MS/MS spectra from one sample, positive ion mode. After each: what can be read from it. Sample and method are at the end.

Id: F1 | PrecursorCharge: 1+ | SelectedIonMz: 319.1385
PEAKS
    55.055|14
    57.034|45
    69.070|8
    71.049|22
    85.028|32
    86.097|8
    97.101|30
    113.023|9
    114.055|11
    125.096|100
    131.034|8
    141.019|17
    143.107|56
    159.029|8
Composition C14H23O8+; not identified further. Elutes at 3.4 min.
Peak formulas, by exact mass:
  159.029 = C6H7O5+
  143.107 = C8H15O2+
  141.019 = C6H5O4+
  131.034 = C5H7O4+
  125.096 = C8H13O+
  113.023 = C5H5O3+
  97.101 = C7H13+
  85.028 = C4H5O2+
  71.049 = C4H7O+
  69.070 = C5H9+
  57.034 = C3H5O+
  55.055 = C4H7+

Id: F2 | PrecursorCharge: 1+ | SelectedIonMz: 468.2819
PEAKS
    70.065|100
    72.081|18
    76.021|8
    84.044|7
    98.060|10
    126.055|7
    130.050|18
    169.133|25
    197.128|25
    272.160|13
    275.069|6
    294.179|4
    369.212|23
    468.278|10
C22H38N5O6+; most likely C22H37N5O6 as [M+H]+. No structure assigned. Class: Polypeptides. Elutes at 3.5 min.
Candidates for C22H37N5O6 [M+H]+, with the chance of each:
  0.20 CC(C)C(N)C(=O)N1CCCC1C(=O)N1CCCC1C(=O)NC(C(=O)NCC(=O)O)C(C)C (in silico)
  0.80 none of these
Peak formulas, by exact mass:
  468.278 = C22H38N5O6+ precursor
  369.212 = C17H29N4O5+
  272.160 = C12H22N3O4+
  197.128 = C10H17N2O2+
  169.133 = C9H17N2O+
  130.050 = C5H8NO3+
  126.055 = C6H8NO2+
  98.060 = C5H8NO+
  84.044 = C4H6NO+
  72.081 = C4H10N+
  70.065 = C4H8N+

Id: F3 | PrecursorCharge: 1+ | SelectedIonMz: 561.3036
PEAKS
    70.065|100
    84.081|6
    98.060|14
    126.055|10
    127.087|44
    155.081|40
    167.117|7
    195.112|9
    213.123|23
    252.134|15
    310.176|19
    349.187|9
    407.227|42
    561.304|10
C27H41N6O7+; most likely C27H40N6O7 as [M+H]+. No structure assigned. Class: Polypeptides. Elutes at 3.3 min.
Candidates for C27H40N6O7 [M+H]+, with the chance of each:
  0.47 NCC(=O)N1CCCC1C(=O)N1CCCC1C(=O)N1CCCC1C(=O)N1CCCC1C(=O)N1CCCC1C(=O)O
  0.03 O=C(NCC(=O)N1CCCC1C(=O)N1CCCC1C(=O)N1CCCC1C(=O)N1CCCC1C(=O)O)C1CCCN1 (in silico)
  0.50 none of these
Peak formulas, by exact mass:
  561.304 = C27H41N6O7+ precursor
  407.227 = C20H31N4O5+
  349.187 = C17H25N4O4+
  310.176 = C15H24N3O4+
  252.134 = C12H18N3O3+
  213.123 = C10H17N2O3+
  195.112 = C10H15N2O2+
  167.117 = C9H15N2O+
  155.081 = C7H11N2O2+
  127.087 = C6H11N2O+
  126.055 = C6H8NO2+
  98.060 = C5H8NO+
  84.081 = C5H10N+
  70.065 = C4H8N+

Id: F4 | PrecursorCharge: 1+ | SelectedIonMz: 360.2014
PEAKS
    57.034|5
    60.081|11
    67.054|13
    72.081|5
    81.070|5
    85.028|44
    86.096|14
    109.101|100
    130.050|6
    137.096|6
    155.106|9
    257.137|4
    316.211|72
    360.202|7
Composition C17H30NO7+; not identified further. Class: Fatty Acyls. Elutes at 3.6 min.
Peak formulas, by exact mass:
  360.202 = C17H30NO7+ precursor
  316.211 = C16H30NO5+
  155.106 = C9H15O2+
  137.096 = C9H13O+
  130.050 = C5H8NO3+
  109.101 = C8H13+
  86.096 = C5H12N+
  85.028 = C4H5O2+
  81.070 = C6H9+
  72.081 = C4H10N+
  67.054 = C5H7+
  60.081 = C3H10N+
  57.034 = C3H5O+

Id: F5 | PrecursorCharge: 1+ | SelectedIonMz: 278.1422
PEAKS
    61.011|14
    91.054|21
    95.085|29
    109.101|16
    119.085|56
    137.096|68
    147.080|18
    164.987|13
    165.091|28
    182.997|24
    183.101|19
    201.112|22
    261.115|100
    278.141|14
C12H24NO4S+; most likely C12H20O4S as [M+NH4]+. No structure assigned. Elutes at 3.8 min.
Peak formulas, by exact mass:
  278.141 = C12H24NO4S+ precursor
  261.115 = C12H21O4S+
  201.112 = C10H17O4+
  183.101 = C10H15O3+
  165.091 = C10H13O2+
  147.080 = C10H11O+
  137.096 = C9H13O+
  119.085 = C9H11+
  109.101 = C8H13+
  95.085 = C7H11+
  91.054 = C7H7+
  61.011 = C2H5S+

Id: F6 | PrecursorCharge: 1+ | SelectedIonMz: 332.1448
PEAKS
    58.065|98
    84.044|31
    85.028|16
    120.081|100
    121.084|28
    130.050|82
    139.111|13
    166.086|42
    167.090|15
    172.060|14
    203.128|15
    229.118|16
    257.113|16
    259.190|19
C13H22N3O7+; most likely C13H21N3O7 as [M+H]+. No structure assigned. Elutes at 1.4 min.
Peak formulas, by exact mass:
  257.113 = C11H17N2O5+
  229.118 = C10H17N2O4+
  203.128 = C10H19O4+
  172.060 = C7H10NO4+
  166.086 = C9H12NO2+
  139.111 = C9H15O+
  130.050 = C5H8NO3+
  85.028 = C4H5O2+
  84.044 = C4H6NO+
  58.065 = C3H8N+

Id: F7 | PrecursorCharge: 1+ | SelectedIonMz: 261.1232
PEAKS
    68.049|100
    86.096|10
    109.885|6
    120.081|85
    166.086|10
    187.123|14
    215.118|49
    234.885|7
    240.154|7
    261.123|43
C14H17N2O3+; most likely C14H16N2O3 as [M+H]+. No structure assigned. Elutes at 3.7 min.
Candidates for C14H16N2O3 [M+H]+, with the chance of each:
  0.16 cyclo(-L-Phe-D-6-Hyp), O=C1C(Cc2ccccc2)N=C(O)C2(O)CCCN12
  0.06 cyclo(Phe-4-Hyp), O=C1C(Cc2ccccc2)N=C(O)C2CC(O)CN12
  0.05 O=C(O)C(Cc1ccccc1)NC(=O)C1CC=CN1 (in silico)
  0.05 3S-hydroxylcyclo(S-Pro-S-Phe), O=C1NC(Cc2ccccc2)C(=O)N2C(O)CCC12
  0.68 none of these
Peak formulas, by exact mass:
  261.123 = C14H17N2O3+ precursor
  215.118 = C13H15N2O+
  187.123 = C12H15N2+
  166.086 = C9H12NO2+
  86.096 = C5H12N+
  68.049 = C4H6N+

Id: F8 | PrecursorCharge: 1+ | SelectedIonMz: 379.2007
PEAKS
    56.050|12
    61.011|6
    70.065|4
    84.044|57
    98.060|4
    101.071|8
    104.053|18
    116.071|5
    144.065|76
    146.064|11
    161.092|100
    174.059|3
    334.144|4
Best formula C23H26N2O3 as [M+H]+; not identified further. Elutes at 3.6 min.
Peak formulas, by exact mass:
  334.144 = C21H20NO3+
  161.092 = C6H13N2O3+
  144.065 = C6H10NO3+
  116.071 = C5H10NO2+
  101.071 = C4H9N2O+
  84.044 = C4H6NO+
  70.065 = C4H8N+
  56.050 = C3H6N+

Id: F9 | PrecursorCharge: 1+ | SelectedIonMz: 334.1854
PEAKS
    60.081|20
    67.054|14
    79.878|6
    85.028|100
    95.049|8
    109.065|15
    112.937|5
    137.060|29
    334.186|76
Composition C15H28NO7+; not identified further. Elutes at 2.7 min.
Peak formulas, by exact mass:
  334.186 = C15H28NO7+ precursor
  137.060 = C8H9O2+
  109.065 = C7H9O+
  95.049 = C6H7O+
  85.028 = C4H5O2+
  67.054 = C5H7+
  60.081 = C3H10N+

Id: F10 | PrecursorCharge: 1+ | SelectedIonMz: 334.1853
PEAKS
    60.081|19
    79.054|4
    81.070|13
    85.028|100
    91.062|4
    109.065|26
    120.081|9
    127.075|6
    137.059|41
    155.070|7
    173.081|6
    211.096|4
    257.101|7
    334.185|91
Composition C15H28NO7+; not identified further. Class: Fatty Acyls. Elutes at 1.4 min.
Peak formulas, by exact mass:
  334.185 = C15H28NO7+ precursor
  257.101 = C12H17O6+
  173.081 = C8H13O4+
  155.070 = C8H11O3+
  137.059 = C8H9O2+
  127.075 = C7H11O2+
  109.065 = C7H9O+
  85.028 = C4H5O2+
  81.070 = C6H9+
  79.054 = C6H7+
  60.081 = C3H10N+

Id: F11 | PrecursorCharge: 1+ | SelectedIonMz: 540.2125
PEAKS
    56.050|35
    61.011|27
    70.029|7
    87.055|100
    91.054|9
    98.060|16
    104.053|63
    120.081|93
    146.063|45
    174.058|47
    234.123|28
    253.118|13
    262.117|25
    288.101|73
C23H34N5O8S+; most likely C23H33N5O8S as [M+H]+. No structure assigned. Elutes at 4.3 min.
Candidates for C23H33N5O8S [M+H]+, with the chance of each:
  0.23 CSCCC(NC(C)=O)C(=O)NC(CC(N)=O)C(=O)NC(Cc1ccccc1)C(=O)NC(CO)C(=O)O (in silico)
  0.77 none of these
Peak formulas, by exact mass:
  262.117 = C13H16N3O3+
  253.118 = C12H17N2O4+
  234.123 = C12H16N3O2+
  174.058 = C7H12NO2S+
  146.063 = C6H12NOS+
  104.053 = C4H10NS+
  98.060 = C5H8NO+
  91.054 = C7H7+
  87.055 = C3H7N2O+
  70.029 = C3H4NO+
  61.011 = C2H5S+
  56.050 = C3H6N+

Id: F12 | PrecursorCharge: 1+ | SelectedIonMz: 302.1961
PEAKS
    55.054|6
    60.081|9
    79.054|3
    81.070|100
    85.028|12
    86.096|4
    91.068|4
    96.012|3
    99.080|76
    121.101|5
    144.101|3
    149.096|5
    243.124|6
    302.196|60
Composition C15H28NO5+; not identified further. Elutes at 3.9 min.
Peak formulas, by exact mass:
  302.196 = C15H28NO5+ precursor
  149.096 = C10H13O+
  121.101 = C9H13+
  99.080 = C6H11O+
  86.096 = C5H12N+
  85.028 = C4H5O2+
  81.070 = C6H9+
  60.081 = C3H10N+
  55.054 = C4H7+

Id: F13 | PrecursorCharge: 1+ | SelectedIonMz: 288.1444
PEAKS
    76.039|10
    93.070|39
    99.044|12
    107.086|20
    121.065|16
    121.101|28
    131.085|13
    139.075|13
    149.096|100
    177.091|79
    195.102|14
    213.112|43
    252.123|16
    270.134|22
C13H22NO6+; most likely C13H21NO6 as [M+H]+. No structure assigned. Class: Carboxylic acids and derivatives. Elutes at 3.8 min.
Peak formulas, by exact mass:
  270.134 = C13H20NO5+
  252.123 = C13H18NO4+
  213.112 = C11H17O4+
  195.102 = C11H15O3+
  177.091 = C11H13O2+
  149.096 = C10H13O+
  139.075 = C8H11O2+
  131.085 = C10H11+
  121.101 = C9H13+
  121.065 = C8H9O+
  107.086 = C8H11+
  99.044 = C5H7O2+
  93.070 = C7H9+
  76.039 = C2H6NO2+

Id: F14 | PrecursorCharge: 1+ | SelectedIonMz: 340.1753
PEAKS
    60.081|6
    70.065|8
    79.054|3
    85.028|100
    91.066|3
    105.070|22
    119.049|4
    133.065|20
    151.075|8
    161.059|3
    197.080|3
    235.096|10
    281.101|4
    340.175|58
Composition C17H26NO6+; not identified further. Elutes at 3.7 min.
Peak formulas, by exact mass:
  340.175 = C17H26NO6+ precursor
  281.101 = C14H17O6+
  235.096 = C13H15O4+
  151.075 = C9H11O2+
  133.065 = C9H9O+
  105.070 = C8H9+
  85.028 = C4H5O2+
  70.065 = C4H8N+
  60.081 = C3H10N+

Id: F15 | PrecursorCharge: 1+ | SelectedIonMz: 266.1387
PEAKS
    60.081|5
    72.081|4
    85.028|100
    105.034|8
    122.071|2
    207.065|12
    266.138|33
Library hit: Benzoyl-carnitine; C14H20NO4; [M]+; C[N+](C)(C)CC(CC(=O)O)OC(=O)c1ccccc1. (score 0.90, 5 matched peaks). Elutes at 3.6 min.
Peak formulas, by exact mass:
  266.138 = C14H20NO4+ precursor
  207.065 = C11H11O4+ from *CC(CC(=O)O)OC(=O)c1ccccc1
  105.034 = C7H5O+ benzoyl
  85.028 = C4H5O2+ acylcarnitine marker
  60.081 = C3H10N+ protonated trimethylamine

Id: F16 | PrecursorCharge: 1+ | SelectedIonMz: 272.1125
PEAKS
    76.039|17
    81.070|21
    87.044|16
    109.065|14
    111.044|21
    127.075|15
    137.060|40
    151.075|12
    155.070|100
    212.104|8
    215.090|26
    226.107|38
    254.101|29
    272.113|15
Composition C12H18NO6+; not identified further. Class: Carboxylic acids and derivatives. Elutes at 3.0 min.
Peak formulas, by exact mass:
  272.113 = C12H18NO6+ precursor
  254.101 = C12H16NO5+
  226.107 = C11H16NO4+
  215.090 = C10H15O5+
  155.070 = C8H11O3+
  151.075 = C9H11O2+
  137.060 = C8H9O2+
  127.075 = C7H11O2+
  111.044 = C6H7O2+
  109.065 = C7H9O+
  87.044 = C4H7O2+
  81.070 = C6H9+
  76.039 = C2H6NO2+

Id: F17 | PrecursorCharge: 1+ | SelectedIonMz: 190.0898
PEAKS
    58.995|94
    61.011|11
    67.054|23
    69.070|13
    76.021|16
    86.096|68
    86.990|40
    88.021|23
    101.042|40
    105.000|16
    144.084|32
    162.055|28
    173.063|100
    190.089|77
C8H16NO2S+; most likely C8H15NO2S as [M+H]+. No structure assigned. Elutes at 3.7 min.
Candidates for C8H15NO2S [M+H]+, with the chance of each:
  0.35 2-(2-methylpropyl)-1,3-thiazolidine-4-carboxylic acid, CC(C)CC1NC(C(=O)O)CS1
  0.17 2-butyl-1,3-thiazolidine-4-carboxylic acid, CCCCC1NC(C(=O)O)CS1
  0.03 2-butan-2-yl-1,3-thiazolidine-4-carboxylic acid, CCC(C)C1NC(C(=O)O)CS1
  0.45 none of these
Peak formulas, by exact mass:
  190.089 = C8H16NO2S+ precursor
  173.063 = C8H13O2S+
  144.084 = C7H14NS+
  105.000 = C3H5O2S+
  101.042 = C5H9S+
  88.021 = C3H6NS+
  86.990 = C3H3OS+
  86.096 = C5H12N+
  76.021 = C2H6NS+
  69.070 = C5H9+
  67.054 = C5H7+
  61.011 = C2H5S+
  58.995 = C2H3S+

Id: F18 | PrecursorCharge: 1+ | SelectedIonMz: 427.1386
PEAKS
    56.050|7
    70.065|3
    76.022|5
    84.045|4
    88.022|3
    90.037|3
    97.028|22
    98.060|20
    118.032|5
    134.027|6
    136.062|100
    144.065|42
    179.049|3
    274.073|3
C16H23N6O6S+; most likely C16H22N6O6S as [M+H]+. No structure assigned. Elutes at 2.9 min.
Candidates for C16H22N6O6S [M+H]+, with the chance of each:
  0.21 CC(=O)NC(CCSCC1OC(n2cnc3c(N)ncnc32)C(O)C1O)C(=O)O (in silico)
  0.79 none of these
Peak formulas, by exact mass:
  144.065 = C6H10NO3+
  136.062 = C5H6N5+
  134.027 = C4H8NO2S+
  118.032 = C4H8NOS+
  98.060 = C5H8NO+
  97.028 = C5H5O2+
  76.022 = C2H6NS+
  56.050 = C3H6N+

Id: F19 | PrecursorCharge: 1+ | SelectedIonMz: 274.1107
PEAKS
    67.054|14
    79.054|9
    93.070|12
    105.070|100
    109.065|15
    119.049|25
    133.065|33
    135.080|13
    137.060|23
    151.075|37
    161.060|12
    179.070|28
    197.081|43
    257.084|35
Ion formula probably C12H20NO4S+. Elutes at 3.5 min.
Peak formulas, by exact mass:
  257.084 = C12H17O4S+
  197.081 = C10H13O4+
  179.070 = C10H11O3+
  161.060 = C10H9O2+
  151.075 = C9H11O2+
  137.060 = C8H9O2+
  135.080 = C9H11O+
  133.065 = C9H9O+
  119.049 = C8H7O+
  109.065 = C7H9O+
  105.070 = C8H9+
  93.070 = C7H9+
  79.054 = C6H7+
  67.054 = C5H7+

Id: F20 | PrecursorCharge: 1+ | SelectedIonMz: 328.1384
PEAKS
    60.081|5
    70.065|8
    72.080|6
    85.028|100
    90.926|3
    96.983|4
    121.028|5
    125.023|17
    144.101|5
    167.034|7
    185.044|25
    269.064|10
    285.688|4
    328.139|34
Composition C15H22NO7+; not identified further. Elutes at 3.0 min.
Peak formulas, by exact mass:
  328.139 = C15H22NO7+ precursor
  185.044 = C8H9O5+
  167.034 = C8H7O4+
  144.101 = C7H14NO2+
  125.023 = C6H5O3+
  121.028 = C7H5O2+
  85.028 = C4H5O2+
  72.080 = C4H10N+
  70.065 = C4H8N+
  60.081 = C3H10N+

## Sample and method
Species: Mus musculus
Instrument: Q Exactive
Genotype: wild type
Material: liver
Extract: 70% methanol
Study: BAAT knockout mouse metabolome
Keywords: Mouse, bile acid, BAAT
